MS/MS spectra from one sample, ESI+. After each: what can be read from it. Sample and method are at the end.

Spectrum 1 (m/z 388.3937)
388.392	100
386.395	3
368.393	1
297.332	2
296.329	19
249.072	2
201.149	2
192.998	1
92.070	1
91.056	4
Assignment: [M]+ of C27H50N: N-Benzyldimethylstearyl ammonium, CCCCCCCCCCCCCCCCCC[N+](C)(C)Cc1ccccc1, or an isomer much like it. Likely class: Benzene and substituted derivatives. Retention time: 7.6 min.
Chance of each structure for C27H50N [M]+: N-Benzyldimethylstearyl ammonium, CCCCCCCCCCCCCCCCCC[N+](C)(C)Cc1ccccc1 (0.43); benzyl-methyl-octyl-undecylazanium, CCCCCCCCCCC[N+](C)(CCCCCCCC)Cc1ccccc1 (0.06); benzyl-dimethyl-(16-methylheptadecyl)azanium, CC(C)CCCCCCCCCCCCCCC[N+](C)(C)Cc1ccccc1 (0.04); other (0.47)

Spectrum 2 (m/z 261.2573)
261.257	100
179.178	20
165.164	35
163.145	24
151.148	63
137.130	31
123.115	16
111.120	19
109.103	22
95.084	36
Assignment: Main product ions: 151.148 C11H19+, 95.084 C7H11+. Ion formula C19H33+; adduct and structure open. Retention time: 7.6 min.

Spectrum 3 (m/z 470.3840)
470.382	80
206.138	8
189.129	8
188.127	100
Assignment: Assigned ions: 206.138 C9H20NO4+, 188.127 C9H18NO3+. C27H52NO5+; most likely C27H51NO5 as [M+H]+. No structure assigned. Likely class: Fatty Acyls. Retention time: 7.8 min.

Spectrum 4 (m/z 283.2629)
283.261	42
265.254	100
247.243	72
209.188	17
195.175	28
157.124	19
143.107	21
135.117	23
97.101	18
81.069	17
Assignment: Peaks explained: 265.254 C18H33O+, 247.243 C18H31+. Tentative: FA 18:1 (C18H34O2, [M+H]+). (fatty acid). Retention time: 7.8 min.

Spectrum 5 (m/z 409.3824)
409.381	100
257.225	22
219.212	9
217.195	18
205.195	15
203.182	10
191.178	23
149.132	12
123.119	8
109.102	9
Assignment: Fragments: 257.225 C19H29+, 217.195 C16H25+, 191.178 C14H23+. Ion formula C30H49+; adduct and structure open. Retention time: 7.9 min.

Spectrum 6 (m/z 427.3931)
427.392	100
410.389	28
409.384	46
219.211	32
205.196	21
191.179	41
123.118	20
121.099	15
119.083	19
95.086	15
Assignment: Assigned ions: 409.384 C30H49+, 219.211 C16H27+, 205.196 C15H25+, 191.179 C14H23+. Ion formula C30H51O+; adduct and structure open. Likely class: Prenol lipids. Retention time: 7.9 min.

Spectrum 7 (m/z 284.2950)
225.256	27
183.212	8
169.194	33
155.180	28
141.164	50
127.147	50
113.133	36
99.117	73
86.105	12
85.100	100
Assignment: Assigned ions: 127.147 C9H19+, 99.117 C7H15+, 85.100 C6H13+. Ion formula C18H38NO+; adduct and structure open. Retention time: 8.0 min.

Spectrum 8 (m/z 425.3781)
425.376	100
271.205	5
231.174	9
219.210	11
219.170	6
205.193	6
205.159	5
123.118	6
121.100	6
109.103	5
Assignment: Assigned ions: 231.174 C16H23O+, 219.210 C16H27+. Ion formula C30H49O+; adduct and structure open. Retention time: 8.1 min.

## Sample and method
Organism or sample type: Homo sapiens
Acquired on: maXis
Study design: Skin swab extracts from human subjects, including lesions, were analysed by LC-MS/MS for untargeted metabolomics. Swabs were arranged on two plates, with blanks, pooled QCs, saline and lotion controls.
Preparation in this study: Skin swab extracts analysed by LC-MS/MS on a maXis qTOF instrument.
Material: skin swab extract
Dataset: skin swabs
Repository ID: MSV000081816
